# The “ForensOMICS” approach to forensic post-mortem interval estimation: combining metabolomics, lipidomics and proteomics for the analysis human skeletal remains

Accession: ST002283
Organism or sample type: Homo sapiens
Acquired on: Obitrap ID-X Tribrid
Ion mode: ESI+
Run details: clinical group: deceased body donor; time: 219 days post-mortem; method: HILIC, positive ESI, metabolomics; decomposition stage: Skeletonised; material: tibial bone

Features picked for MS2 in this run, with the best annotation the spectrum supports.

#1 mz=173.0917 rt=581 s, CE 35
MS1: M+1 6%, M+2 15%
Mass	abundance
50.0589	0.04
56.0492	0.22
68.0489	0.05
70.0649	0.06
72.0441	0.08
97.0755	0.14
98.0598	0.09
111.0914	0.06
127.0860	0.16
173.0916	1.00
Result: Ion C7H13N2O3+, likely [M+H]+ of C7H12N2O3; structure open. Class: Carboxylic acids and derivatives. Estimated probability 0.73.
Peak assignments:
- 173.0916 = C7H13N2O3+ (precursor)
- 127.0860 = C6H11N2O+ loss of CH2O2
- 111.0914 = C6H11N2+ loss of CH2O3
- 98.0598 = C5H8NO+ loss of C2H5NO2
- 97.0755 = C5H9N2+ loss of C2H4O3
- 72.0441 = C3H6NO+
- 70.0649 = C4H8N+
- 68.0489 = C4H6N+
- 56.0492 = C3H6N+

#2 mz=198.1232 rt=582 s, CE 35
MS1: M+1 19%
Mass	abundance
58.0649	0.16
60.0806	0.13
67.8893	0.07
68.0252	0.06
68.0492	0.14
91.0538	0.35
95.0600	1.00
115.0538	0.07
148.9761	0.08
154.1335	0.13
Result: Composition C9H16N3O2+; not identified further. Estimated probability 0.97.
Peak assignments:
- 154.1335 = C8H16N3+ loss of CO2
- 95.0600 = C5H7N2+
- 91.0538 = C7H7+
- 68.0492 = C4H6N+
- 60.0806 = C3H10N+
- 58.0649 = C3H8N+

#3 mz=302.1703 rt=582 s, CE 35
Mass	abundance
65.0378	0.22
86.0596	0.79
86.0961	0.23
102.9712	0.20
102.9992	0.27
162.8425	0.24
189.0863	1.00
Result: Ion C13H24N3O5+, likely [M+H]+ of C13H23N3O5; structure open. Class: Carboxylic acids and derivatives. Estimated probability 0.96.
Possible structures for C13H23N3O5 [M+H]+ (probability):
- CC(C)CC(N)C(=O)N1CC(O)CC1C(=O)NCC(=O)O (in silico), p=9%
- CCC(C)C(N)C(=O)N1CC(O)CC1C(=O)NCC(=O)O (in silico), p=6%
- none of these, p=85%
Peak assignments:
- 189.0863 = C7H13N2O4+
- 86.0961 = C5H12N+
- 86.0596 = C4H8NO+
- 65.0378 = C5H5+

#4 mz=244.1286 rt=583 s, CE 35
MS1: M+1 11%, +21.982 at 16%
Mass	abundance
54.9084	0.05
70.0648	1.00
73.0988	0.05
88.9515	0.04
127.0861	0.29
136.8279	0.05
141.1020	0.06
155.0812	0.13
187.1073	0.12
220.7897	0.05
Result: Ion C10H18N3O4+, likely [M+H]+ of C10H17N3O4; structure open. Estimated probability 0.97.
Possible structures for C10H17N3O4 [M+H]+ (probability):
- Gly-Pro-Ala, CC(NC(=O)C1CCCN1C(=O)CN)C(=O)O, p=21%
- Pro-Ala-Gly, CC(NC(=O)C1CCCN1)C(=O)NCC(=O)O, p=5%
- none of these, p=74%
Peak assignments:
- 187.1073 = C8H15N2O3+ loss of C2H3NO
- 155.0812 = C7H11N2O2+ loss of C3H7NO2
- 141.1020 = C7H13N2O+
- 127.0861 = C6H11N2O+
- 70.0648 = C4H8N+

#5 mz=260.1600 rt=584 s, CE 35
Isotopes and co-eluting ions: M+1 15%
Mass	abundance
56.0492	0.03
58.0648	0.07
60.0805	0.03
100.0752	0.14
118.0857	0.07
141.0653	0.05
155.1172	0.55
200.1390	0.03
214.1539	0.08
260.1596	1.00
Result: Composition C11H22N3O4+; not identified further. Class: Carboxylic acids and derivatives. Estimated probability 0.98.
Peak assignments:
- 260.1596 = C11H22N3O4+ (precursor)
- 214.1539 = C10H20N3O2+ loss of CH2O2
- 200.1390 = C9H18N3O2+ loss of C2H4O2
- 155.1172 = C8H15N2O+
- 141.0653 = C6H9N2O2+
- 118.0857 = C5H12NO2+
- 100.0752 = C5H10NO+
- 60.0805 = C3H10N+
- 58.0648 = C3H8N+
- 56.0492 = C3H6N+

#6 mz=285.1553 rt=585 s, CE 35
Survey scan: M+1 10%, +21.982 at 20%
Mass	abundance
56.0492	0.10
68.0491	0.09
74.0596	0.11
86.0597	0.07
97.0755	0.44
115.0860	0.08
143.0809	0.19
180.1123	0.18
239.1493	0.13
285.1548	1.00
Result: Ion C12H21N4O4+, likely [M+H]+ of C12H20N4O4; structure open. Class: Carboxylic acids and derivatives. Estimated probability 0.75.
Peak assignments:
- 285.1548 = C12H21N4O4+ (precursor)
- 239.1493 = C11H19N4O2+ loss of CH2O2
- 180.1123 = C9H14N3O+
- 143.0809 = C6H11N2O2+
- 115.0860 = C5H11N2O+
- 97.0755 = C5H9N2+
- 86.0597 = C4H8NO+
- 74.0596 = C3H8NO+
- 68.0491 = C4H6N+
- 56.0492 = C3H6N+

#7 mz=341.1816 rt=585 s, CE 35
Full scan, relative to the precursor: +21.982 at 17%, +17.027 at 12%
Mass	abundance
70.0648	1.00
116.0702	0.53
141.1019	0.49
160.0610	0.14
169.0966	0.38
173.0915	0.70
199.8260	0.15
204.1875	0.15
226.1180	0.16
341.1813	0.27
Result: Ion C15H25N4O5+, likely [M+H]+ of C15H24N4O5; structure open. Class: Polypeptides. Estimated probability 0.98.
Possible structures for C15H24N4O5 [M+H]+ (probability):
- CC(NC(=O)C1CCCN1)C(=O)NCC(=O)N1CCCC1C(=O)O (in silico), p=23%
- none of these, p=77%
Peak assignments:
- 341.1813 = C15H25N4O5+ (precursor)
- 226.1180 = C10H16N3O3+
- 173.0915 = C7H13N2O3+
- 169.0966 = C8H13N2O2+
- 141.1019 = C7H13N2O+
- 116.0702 = C5H10NO2+
- 70.0648 = C4H8N+

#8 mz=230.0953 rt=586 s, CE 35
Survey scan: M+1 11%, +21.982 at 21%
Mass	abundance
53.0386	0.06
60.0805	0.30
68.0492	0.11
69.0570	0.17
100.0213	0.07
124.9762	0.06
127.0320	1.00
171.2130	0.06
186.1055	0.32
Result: C9H16N3O2S, seen as [M]+. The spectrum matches Ergothioneine, C(c1c[nH]c(=S)[nH]1)C(C(=O)O)[N+](C)(C)C (MSI level 2). Class: Organic acids and derivatives > Carboxylic acids and derivatives.
Peak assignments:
- 186.1055 = C8H16N3S+ loss of CO2
- 127.0320 = C5H7N2S+
- 100.0213 = C4H6NS+
- 68.0492 = C4H6N+
- 60.0805 = C3H10N+ protonated trimethylamine

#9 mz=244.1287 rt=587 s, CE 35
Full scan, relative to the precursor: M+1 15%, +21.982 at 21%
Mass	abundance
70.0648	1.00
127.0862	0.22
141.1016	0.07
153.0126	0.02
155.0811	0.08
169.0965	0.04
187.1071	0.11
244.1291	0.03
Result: Ion C10H18N3O4+, likely [M+H]+ of C10H17N3O4; structure open. Estimated probability 1.00.
Possible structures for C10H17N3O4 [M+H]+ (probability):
- Gly-Pro-Ala, CC(NC(=O)C1CCCN1C(=O)CN)C(=O)O, p=21%
- Pro-Ala-Gly, CC(NC(=O)C1CCCN1)C(=O)NCC(=O)O, p=5%
- none of these, p=74%
Peak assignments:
- 244.1291 = C10H18N3O4+ (precursor)
- 187.1071 = C8H15N2O3+ loss of C2H3NO
- 169.0965 = C8H13N2O2+ loss of C2H5NO2
- 155.0811 = C7H11N2O2+ loss of C3H7NO2
- 141.1016 = C7H13N2O+
- 127.0862 = C6H11N2O+
- 70.0648 = C4H8N+

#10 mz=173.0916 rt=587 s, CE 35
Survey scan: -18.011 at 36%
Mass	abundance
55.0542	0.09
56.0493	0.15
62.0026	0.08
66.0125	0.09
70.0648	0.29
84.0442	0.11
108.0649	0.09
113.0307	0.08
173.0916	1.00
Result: Composition C7H13N2O3+; not identified further. May be an in-source fragment. Estimated probability 0.96.
Peak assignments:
- 173.0916 = C7H13N2O3+ (precursor)
- 108.0649 = C3H10NO3+ loss of C4H3N
- 84.0442 = C4H6NO+ loss of C3H7NO2
- 70.0648 = C4H8N+
- 62.0026 = C4N+
- 56.0493 = C3H6N+
- 55.0542 = C4H7+

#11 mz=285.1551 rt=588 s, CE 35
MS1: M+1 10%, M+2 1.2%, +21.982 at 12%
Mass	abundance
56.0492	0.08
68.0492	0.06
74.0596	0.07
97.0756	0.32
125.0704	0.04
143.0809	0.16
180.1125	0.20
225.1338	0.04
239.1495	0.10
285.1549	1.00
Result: Ion C12H21N4O4+, likely [M+H]+ of C12H20N4O4; structure open. Class: Carboxylic acids and derivatives. Estimated probability 0.75.
Peak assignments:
- 285.1549 = C12H21N4O4+ (precursor)
- 239.1495 = C11H19N4O2+ loss of CH2O2
- 225.1338 = C10H17N4O2+ loss of C2H4O2
- 180.1125 = C9H14N3O+
- 143.0809 = C6H11N2O2+
- 125.0704 = C6H9N2O+
- 97.0756 = C5H9N2+
- 74.0596 = C3H8NO+
- 68.0492 = C4H6N+
- 56.0492 = C3H6N+

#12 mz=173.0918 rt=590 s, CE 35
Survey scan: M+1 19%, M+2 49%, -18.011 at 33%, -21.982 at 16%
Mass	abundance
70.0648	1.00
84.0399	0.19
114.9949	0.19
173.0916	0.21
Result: Composition C7H13N2O3+; not identified further. Class: Carboxylic acids and derivatives. May be an in-source fragment. Estimated probability 0.95.
Peak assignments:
- 173.0916 = C7H13N2O3+ (precursor)
- 70.0648 = C4H8N+

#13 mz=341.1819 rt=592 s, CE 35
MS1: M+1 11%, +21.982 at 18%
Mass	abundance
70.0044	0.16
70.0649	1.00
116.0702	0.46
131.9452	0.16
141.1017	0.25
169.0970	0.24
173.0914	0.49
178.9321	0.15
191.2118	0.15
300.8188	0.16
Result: Ion C15H25N4O5+, likely [M+H]+ of C15H24N4O5; structure open. Class: Polypeptides. Estimated probability 0.96.
Possible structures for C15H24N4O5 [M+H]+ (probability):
- CC(NC(=O)C1CCCN1)C(=O)NCC(=O)N1CCCC1C(=O)O (in silico), p=23%
- none of these, p=77%
Peak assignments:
- 173.0914 = C7H13N2O3+
- 169.0970 = C8H13N2O2+
- 141.1017 = C7H13N2O+
- 116.0702 = C5H10NO2+
- 70.0649 = C4H8N+

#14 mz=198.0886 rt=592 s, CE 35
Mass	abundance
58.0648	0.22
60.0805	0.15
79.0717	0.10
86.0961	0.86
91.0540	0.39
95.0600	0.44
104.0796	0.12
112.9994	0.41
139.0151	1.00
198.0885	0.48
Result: Composition C6H17NO4P+; not identified further. Estimated probability 0.96.
Possible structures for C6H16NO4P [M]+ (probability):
- 2-[hydroxy(methoxy)phosphoryl]oxyethyl-trimethylazanium, COP(=O)([O-])OCC[N+](C)(C)C, p=24%
- none of these, p=76%
Peak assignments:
- 198.0885 = C6H17NO4P+ (precursor)
- 139.0151 = C3H8O4P+ loss of C3H9N
- 112.9994 = CH6O4P+ loss of C5H11N
- 86.0961 = C5H12N+
- 60.0805 = C3H10N+
- 58.0648 = C3H8N+

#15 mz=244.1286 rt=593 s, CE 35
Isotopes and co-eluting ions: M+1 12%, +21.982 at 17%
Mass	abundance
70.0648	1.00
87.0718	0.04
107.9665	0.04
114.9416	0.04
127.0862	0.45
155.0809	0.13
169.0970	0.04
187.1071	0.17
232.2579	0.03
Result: Composition C10H18N3O4+; not identified further. Estimated probability 1.00.
Peak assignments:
- 187.1071 = C8H15N2O3+ loss of C2H3NO
- 169.0970 = C8H13N2O2+ loss of C2H5NO2
- 155.0809 = C7H11N2O2+ loss of C3H7NO2
- 127.0862 = C6H11N2O+
- 70.0648 = C4H8N+

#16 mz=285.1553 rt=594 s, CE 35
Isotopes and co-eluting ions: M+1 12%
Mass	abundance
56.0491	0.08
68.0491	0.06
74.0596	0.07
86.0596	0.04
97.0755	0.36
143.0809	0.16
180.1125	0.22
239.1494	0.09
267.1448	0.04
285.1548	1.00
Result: Ion C12H21N4O4+, likely [M+H]+ of C12H20N4O4; structure open. Class: Carboxylic acids and derivatives. Estimated probability 0.75.
Peak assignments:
- 285.1548 = C12H21N4O4+ (precursor)
- 267.1448 = C12H19N4O3+ loss of H2O
- 239.1494 = C11H19N4O2+ loss of CH2O2
- 180.1125 = C9H14N3O+
- 143.0809 = C6H11N2O2+
- 97.0755 = C5H9N2+
- 86.0596 = C4H8NO+
- 74.0596 = C3H8NO+
- 68.0491 = C4H6N+
- 56.0491 = C3H6N+

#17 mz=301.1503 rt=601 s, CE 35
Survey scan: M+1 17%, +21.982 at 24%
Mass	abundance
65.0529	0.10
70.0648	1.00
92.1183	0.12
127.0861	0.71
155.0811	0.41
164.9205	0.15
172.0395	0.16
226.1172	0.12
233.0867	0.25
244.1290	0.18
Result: Ion C12H21N4O5+, likely [M+H]+ of C12H20N4O5; structure open. Class: Polypeptides. Estimated probability 0.95.
Possible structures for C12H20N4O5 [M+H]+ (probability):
- CC(NC(=O)C1CCCN1C(=O)CN)C(=O)NCC(=O)O (in silico), p=14%
- none of these, p=86%
Peak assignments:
- 244.1290 = C10H18N3O4+ loss of C2H3NO
- 233.0867 = C7H13N4O5+ loss of C5H8
- 226.1172 = C10H16N3O3+ loss of C2H5NO2
- 172.0395 = C10H6NO2+
- 155.0811 = C7H11N2O2+
- 127.0861 = C6H11N2O+
- 70.0648 = C4H8N+

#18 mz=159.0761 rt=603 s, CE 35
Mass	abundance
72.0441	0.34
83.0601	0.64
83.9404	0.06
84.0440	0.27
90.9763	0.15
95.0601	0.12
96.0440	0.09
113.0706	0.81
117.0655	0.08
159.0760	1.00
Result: 5-hydroxyectoine, C6H10N2O3, [M+H]+, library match (level 2). SMILES CC1=NC(C(=O)O)C(O)CN1. Class: Organic acids and derivatives / Carboxylic acids and derivatives.
Peak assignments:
- 159.0760 = C6H11N2O3+ (precursor)
- 117.0655 = C4H9N2O2+ loss of C2H2O
- 113.0706 = C5H9N2O+ loss of CH2O2
- 96.0440 = C5H6NO+ loss of CH5NO2
- 95.0601 = C5H7N2+ loss of CH2O2 + H2O
- 84.0440 = C4H6NO+ loss of C2H5NO2
- 83.0601 = C4H7N2+ loss of C2H4O3
- 72.0441 = C3H6NO+ loss of C3H5NO2

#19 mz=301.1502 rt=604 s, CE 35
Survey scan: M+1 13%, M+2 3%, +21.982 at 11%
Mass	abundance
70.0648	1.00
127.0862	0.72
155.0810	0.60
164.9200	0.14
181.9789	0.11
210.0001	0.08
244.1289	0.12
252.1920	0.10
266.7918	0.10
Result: Ion C12H21N4O5+, likely [M+H]+ of C12H20N4O5; structure open. Class: Polypeptides. Estimated probability 0.97.
Possible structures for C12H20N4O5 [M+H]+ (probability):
- CC(NC(=O)C1CCCN1C(=O)CN)C(=O)NCC(=O)O (in silico), p=14%
- none of these, p=86%
Peak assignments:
- 244.1289 = C10H18N3O4+ loss of C2H3NO
- 155.0810 = C7H11N2O2+
- 127.0862 = C6H11N2O+
- 70.0648 = C4H8N+

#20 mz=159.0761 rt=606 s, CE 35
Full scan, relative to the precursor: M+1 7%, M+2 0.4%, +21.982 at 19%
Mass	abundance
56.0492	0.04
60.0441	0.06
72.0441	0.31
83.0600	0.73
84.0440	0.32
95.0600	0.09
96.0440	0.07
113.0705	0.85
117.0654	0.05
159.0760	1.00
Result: Neutral formula C6H10N2O3 ([M+H]+); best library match 5-hydroxyectoine, SMILES OC(=O)C1N=C(C)NCC1O. Compound class: Organic acids and derivatives > Carboxylic acids and derivatives.
Peak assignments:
- 159.0760 = C6H11N2O3+ (precursor)
- 117.0654 = C4H9N2O2+ loss of C2H2O
- 113.0705 = C5H9N2O+ loss of CH2O2
- 96.0440 = C5H6NO+ loss of CH5NO2
- 95.0600 = C5H7N2+ loss of CH2O2 + H2O
- 84.0440 = C4H6NO+ loss of C2H5NO2
- 83.0600 = C4H7N2+ loss of C2H4O3
- 72.0441 = C3H6NO+ loss of C3H5NO2
- 60.0441 = C2H6NO+ loss of C4H5NO2
- 56.0492 = C3H6N+

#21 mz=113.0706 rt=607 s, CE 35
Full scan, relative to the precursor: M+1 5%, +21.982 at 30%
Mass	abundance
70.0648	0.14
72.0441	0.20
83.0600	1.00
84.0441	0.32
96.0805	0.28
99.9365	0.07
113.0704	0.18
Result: Composition C5H9N2O+; not identified further. May be an in-source fragment. Estimated probability 0.99.
Peak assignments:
- 113.0704 = C5H9N2O+ (precursor)
- 84.0441 = C4H6NO+ loss of CH3N
- 83.0600 = C4H7N2+ loss of CH2O
- 72.0441 = C3H6NO+ loss of C2H3N
- 70.0648 = C4H8N+ loss of HNCO

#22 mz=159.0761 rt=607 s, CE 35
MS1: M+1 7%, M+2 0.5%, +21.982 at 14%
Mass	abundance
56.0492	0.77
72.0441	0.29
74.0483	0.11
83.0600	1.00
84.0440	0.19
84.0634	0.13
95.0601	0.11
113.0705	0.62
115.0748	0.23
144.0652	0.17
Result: Composition C6H11N2O3+; not identified further. Estimated probability 0.99.
Peak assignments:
- 113.0705 = C5H9N2O+ loss of CH2O2
- 95.0601 = C5H7N2+ loss of CH2O2 + H2O
- 84.0440 = C4H6NO+ loss of C2H5NO2
- 83.0600 = C4H7N2+ loss of C2H4O3
- 72.0441 = C3H6NO+ loss of C3H5NO2
- 56.0492 = C3H6N+

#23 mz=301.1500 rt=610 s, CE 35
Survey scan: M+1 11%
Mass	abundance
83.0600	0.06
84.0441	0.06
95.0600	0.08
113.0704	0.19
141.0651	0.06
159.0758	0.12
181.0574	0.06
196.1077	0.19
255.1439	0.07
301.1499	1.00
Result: Composition C12H21N4O5+; not identified further. Estimated probability 0.98.
Peak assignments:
- 301.1499 = C12H21N4O5+ (precursor)
- 255.1439 = C11H19N4O3+ loss of CH2O2
- 196.1077 = C9H14N3O2+
- 159.0758 = C6H11N2O3+
- 141.0651 = C6H9N2O2+
- 113.0704 = C5H9N2O+
- 95.0600 = C5H7N2+
- 84.0441 = C4H6NO+
- 83.0600 = C4H7N2+

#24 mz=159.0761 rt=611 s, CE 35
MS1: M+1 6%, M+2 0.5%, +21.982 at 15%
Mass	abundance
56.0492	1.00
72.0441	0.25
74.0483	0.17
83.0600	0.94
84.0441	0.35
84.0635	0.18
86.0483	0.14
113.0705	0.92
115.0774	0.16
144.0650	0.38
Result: Composition C6H11N2O3+; not identified further. Estimated probability 0.99.
Peak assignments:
- 113.0705 = C5H9N2O+ loss of CH2O2
- 84.0441 = C4H6NO+ loss of C2H5NO2
- 83.0600 = C4H7N2+ loss of C2H4O3
- 72.0441 = C3H6NO+ loss of C3H5NO2
- 56.0492 = C3H6N+

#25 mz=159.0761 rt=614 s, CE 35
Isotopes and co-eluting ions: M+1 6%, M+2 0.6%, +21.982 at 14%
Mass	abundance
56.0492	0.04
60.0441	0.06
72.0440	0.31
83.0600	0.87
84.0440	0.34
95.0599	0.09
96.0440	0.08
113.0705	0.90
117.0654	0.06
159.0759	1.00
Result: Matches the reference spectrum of 5-hydroxyectoine. Formula C6H10N2O3, ion [M+H]+, structure N1=C(C)NCC(O)C1C(=O)O. Belongs to Organic acids and derivatives / Carboxylic acids and derivatives.
Peak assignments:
- 159.0759 = C6H11N2O3+ (precursor)
- 117.0654 = C4H9N2O2+ loss of C2H2O
- 113.0705 = C5H9N2O+ loss of CH2O2
- 96.0440 = C5H6NO+ loss of CH5NO2
- 95.0599 = C5H7N2+ loss of CH2O2 + H2O
- 84.0440 = C4H6NO+ loss of C2H5NO2
- 83.0600 = C4H7N2+ loss of C2H4O3
- 72.0440 = C3H6NO+ loss of C3H5NO2
- 60.0441 = C2H6NO+ loss of C4H5NO2
- 56.0492 = C3H6N+

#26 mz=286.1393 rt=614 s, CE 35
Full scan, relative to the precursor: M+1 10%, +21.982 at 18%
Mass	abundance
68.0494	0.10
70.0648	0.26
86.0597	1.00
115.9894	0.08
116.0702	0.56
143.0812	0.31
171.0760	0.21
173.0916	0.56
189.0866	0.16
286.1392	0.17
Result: Composition C12H20N3O5+; not identified further. Class: Carboxylic acids and derivatives. Estimated probability 1.00.
Peak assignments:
- 286.1392 = C12H20N3O5+ (precursor)
- 189.0866 = C7H13N2O4+ loss of C5H7NO
- 173.0916 = C7H13N2O3+
- 171.0760 = C7H11N2O3+
- 143.0812 = C6H11N2O2+
- 116.0702 = C5H10NO2+
- 86.0597 = C4H8NO+
- 70.0648 = C4H8N+
- 68.0494 = C4H6N+

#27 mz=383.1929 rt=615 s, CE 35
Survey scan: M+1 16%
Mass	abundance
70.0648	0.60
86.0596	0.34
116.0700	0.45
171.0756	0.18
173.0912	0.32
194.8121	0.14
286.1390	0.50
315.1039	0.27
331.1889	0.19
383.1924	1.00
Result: Ion C17H27N4O6+, likely [M+H]+ of C17H26N4O6; structure open. Estimated probability 0.92.
Possible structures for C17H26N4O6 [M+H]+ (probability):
- O=C(O)C1CCCN1C(=O)CNC(=O)C1CC(O)CN1C(=O)C1CCCN1 (in silico), p=20%
- none of these, p=80%
Peak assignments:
- 383.1924 = C17H27N4O6+ (precursor)
- 286.1390 = C12H20N3O5+ loss of C5H7NO
- 173.0912 = C7H13N2O3+
- 171.0756 = C7H11N2O3+
- 116.0700 = C5H10NO2+
- 86.0596 = C4H8NO+
- 70.0648 = C4H8N+

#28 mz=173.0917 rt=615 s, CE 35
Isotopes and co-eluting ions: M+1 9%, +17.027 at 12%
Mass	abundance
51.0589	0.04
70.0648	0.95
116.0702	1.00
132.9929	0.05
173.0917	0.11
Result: Composition C7H13N2O3+; not identified further. Class: Carboxylic acids and derivatives. May be an in-source fragment. Estimated probability 1.00.
Peak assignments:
- 173.0917 = C7H13N2O3+ (precursor)
- 116.0702 = C5H10NO2+ loss of C2H3NO
- 70.0648 = C4H8N+

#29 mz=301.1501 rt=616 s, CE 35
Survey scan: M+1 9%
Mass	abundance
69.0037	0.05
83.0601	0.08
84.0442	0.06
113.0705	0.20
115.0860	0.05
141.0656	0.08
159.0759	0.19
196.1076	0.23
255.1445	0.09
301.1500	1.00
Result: Composition C12H21N4O5+; not identified further. Estimated probability 0.98.
Peak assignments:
- 301.1500 = C12H21N4O5+ (precursor)
- 255.1445 = C11H19N4O3+ loss of CH2O2
- 196.1076 = C9H14N3O2+
- 159.0759 = C6H11N2O3+
- 141.0656 = C6H9N2O2+
- 115.0860 = C5H11N2O+
- 113.0705 = C5H9N2O+
- 84.0442 = C4H6NO+
- 83.0601 = C4H7N2+

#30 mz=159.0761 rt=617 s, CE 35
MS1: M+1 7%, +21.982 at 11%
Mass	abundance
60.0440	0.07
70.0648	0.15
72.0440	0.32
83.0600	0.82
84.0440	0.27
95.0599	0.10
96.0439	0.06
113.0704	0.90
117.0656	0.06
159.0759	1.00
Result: [M+H]+ of C6H10N2O3. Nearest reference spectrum 5-hydroxyectoine, CC1=NC(C(=O)O)C(O)CN1; the fit is partial, so an isomer is as likely. Compound class: Organic acids and derivatives > Carboxylic acids and derivatives. May be an in-source fragment of 29.
Peak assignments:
- 159.0759 = C6H11N2O3+ (precursor)
- 117.0656 = C4H9N2O2+ loss of C2H2O
- 113.0704 = C5H9N2O+ loss of CH2O2
- 96.0439 = C5H6NO+ loss of CH5NO2
- 95.0599 = C5H7N2+ loss of CH2O2 + H2O
- 84.0440 = C4H6NO+ loss of C2H5NO2
- 83.0600 = C4H7N2+ loss of C2H4O3
- 72.0440 = C3H6NO+ loss of C3H5NO2
- 60.0440 = C2H6NO+ loss of C4H5NO2

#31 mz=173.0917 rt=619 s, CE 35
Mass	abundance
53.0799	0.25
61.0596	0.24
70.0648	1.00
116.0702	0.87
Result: Composition C7H13N2O3+; not identified further. Class: Carboxylic acids and derivatives. May be an in-source fragment. Estimated probability 1.00.
Peak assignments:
- 116.0702 = C5H10NO2+ loss of C2H3NO
- 70.0648 = C4H8N+

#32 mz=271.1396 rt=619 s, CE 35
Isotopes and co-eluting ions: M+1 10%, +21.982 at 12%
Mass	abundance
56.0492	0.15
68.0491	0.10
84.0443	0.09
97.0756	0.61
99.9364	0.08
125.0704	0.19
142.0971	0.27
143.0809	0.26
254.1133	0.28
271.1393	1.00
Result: Ion C11H19N4O4+, likely [M+H]+ of C11H18N4O4; structure open. Class: Carboxylic acids and derivatives. Estimated probability 0.94.
Possible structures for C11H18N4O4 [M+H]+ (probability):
- CC1=NC(C(=O)NC(CCC(N)=O)C(=O)O)CCN1 (in silico), p=19%
- CN1C(=N)CCC1C(=O)NC(CCC(N)=O)C(=O)O (in silico), p=3%
- none of these, p=78%
Peak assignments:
- 271.1393 = C11H19N4O4+ (precursor)
- 254.1133 = C11H16N3O4+ loss of NH3
- 143.0809 = C6H11N2O2+
- 142.0971 = C6H12N3O+
- 125.0704 = C6H9N2O+
- 97.0756 = C5H9N2+
- 84.0443 = C4H6NO+
- 68.0491 = C4H6N+
- 56.0492 = C3H6N+

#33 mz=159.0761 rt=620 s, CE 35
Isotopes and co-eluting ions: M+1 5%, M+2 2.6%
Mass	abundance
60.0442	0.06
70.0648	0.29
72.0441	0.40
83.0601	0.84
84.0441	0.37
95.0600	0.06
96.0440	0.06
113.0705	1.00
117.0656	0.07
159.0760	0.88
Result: C6H10N2O3, [M+H]+: 5-hydroxyectoine or an isomer (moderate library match). CC1=NC(C(=O)O)C(O)CN1. Compound class: Organic acids and derivatives / Carboxylic acids and derivatives. Possibly an in-source product of 29.
Peak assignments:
- 159.0760 = C6H11N2O3+ (precursor)
- 117.0656 = C4H9N2O2+ loss of C2H2O
- 113.0705 = C5H9N2O+ loss of CH2O2
- 96.0440 = C5H6NO+ loss of CH5NO2
- 95.0600 = C5H7N2+ loss of CH2O2 + H2O
- 84.0441 = C4H6NO+ loss of C2H5NO2
- 83.0601 = C4H7N2+ loss of C2H4O3
- 72.0441 = C3H6NO+ loss of C3H5NO2
- 60.0442 = C2H6NO+ loss of C4H5NO2

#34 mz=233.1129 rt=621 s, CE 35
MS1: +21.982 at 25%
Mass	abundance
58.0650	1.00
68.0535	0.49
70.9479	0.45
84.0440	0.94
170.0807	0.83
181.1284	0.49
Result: Ion C9H17N2O5+, likely [M+H]+ of C9H16N2O5; structure open. Class: Carboxylic acids and derivatives. Estimated probability 0.93.
Possible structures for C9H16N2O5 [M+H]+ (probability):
- gamma-Glutamyl-2-aminobutyric acid, CCC(NC(=O)CCC(N)C(=O)O)C(=O)O, p=49%
- CC(CNC(=O)CCC(N)C(=O)O)C(=O)O, p=8%
- none of these, p=43%
Peak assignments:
- 170.0807 = C8H12NO3+ loss of CH5NO2
- 84.0440 = C4H6NO+
- 58.0650 = C3H8N+

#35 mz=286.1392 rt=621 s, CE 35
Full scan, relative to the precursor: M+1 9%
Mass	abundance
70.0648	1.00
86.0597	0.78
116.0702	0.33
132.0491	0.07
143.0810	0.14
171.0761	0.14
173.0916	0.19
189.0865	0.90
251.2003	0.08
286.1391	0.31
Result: Composition C12H20N3O5+; not identified further. Class: Carboxylic acids and derivatives. Estimated probability 1.00.
Peak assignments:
- 286.1391 = C12H20N3O5+ (precursor)
- 189.0865 = C7H13N2O4+ loss of C5H7NO
- 173.0916 = C7H13N2O3+
- 171.0761 = C7H11N2O3+
- 143.0810 = C6H11N2O2+
- 116.0702 = C5H10NO2+
- 86.0597 = C4H8NO+
- 70.0648 = C4H8N+

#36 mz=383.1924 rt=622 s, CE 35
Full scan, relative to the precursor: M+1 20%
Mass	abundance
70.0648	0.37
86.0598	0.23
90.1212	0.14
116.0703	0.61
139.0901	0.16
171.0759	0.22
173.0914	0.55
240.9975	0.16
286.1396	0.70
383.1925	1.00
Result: Ion C17H27N4O6+, likely [M+H]+ of C17H26N4O6; structure open. Estimated probability 0.94.
Possible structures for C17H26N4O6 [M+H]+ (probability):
- O=C(O)C1CCCN1C(=O)CNC(=O)C1CC(O)CN1C(=O)C1CCCN1 (in silico), p=20%
- none of these, p=80%
Peak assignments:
- 383.1925 = C17H27N4O6+ (precursor)
- 286.1396 = C12H20N3O5+ loss of C5H7NO
- 173.0914 = C7H13N2O3+
- 171.0759 = C7H11N2O3+
- 116.0703 = C5H10NO2+
- 86.0598 = C4H8NO+
- 70.0648 = C4H8N+

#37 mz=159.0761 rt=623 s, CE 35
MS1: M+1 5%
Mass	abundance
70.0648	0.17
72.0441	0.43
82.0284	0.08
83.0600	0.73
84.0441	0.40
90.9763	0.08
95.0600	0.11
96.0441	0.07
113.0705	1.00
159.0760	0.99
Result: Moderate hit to 5-hydroxyectoine, CC1=NC(C(=O)O)C(O)CN1; C6H10N2O3 as [M+H]+. The formula is firmer than the structure. (Organic acids and derivatives > Carboxylic acids and derivatives).
Peak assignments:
- 159.0760 = C6H11N2O3+ (precursor)
- 113.0705 = C5H9N2O+ loss of CH2O2
- 96.0441 = C5H6NO+ loss of CH5NO2
- 95.0600 = C5H7N2+ loss of CH2O2 + H2O
- 84.0441 = C4H6NO+ loss of C2H5NO2
- 83.0600 = C4H7N2+ loss of C2H4O3
- 72.0441 = C3H6NO+ loss of C3H5NO2

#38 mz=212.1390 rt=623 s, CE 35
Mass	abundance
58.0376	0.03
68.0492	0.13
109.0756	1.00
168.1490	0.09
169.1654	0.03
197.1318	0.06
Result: Composition C10H18N3O2+; not identified further. Estimated probability 1.00.
Possible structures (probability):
- Cc1ncc(CC(C(=O)O)[N+](C)(C)C)[nH]1 as [M]+, p=8%
- Cn1cncc1CC(C(=O)[O-])[N+](C)(C)C as [M+H]+ (in silico), p=6%
- Cn1cnc(CC(C(=O)O)[N+](C)(C)C)c1 as [M]+, p=5%
- CC(CC(=O)O)N(C)CCc1c[nH]cn1 as [M+H]+, p=5%
- none of these, p=76%
Peak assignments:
- 168.1490 = C9H18N3+ loss of CO2
- 109.0756 = C6H9N2+
- 68.0492 = C4H6N+
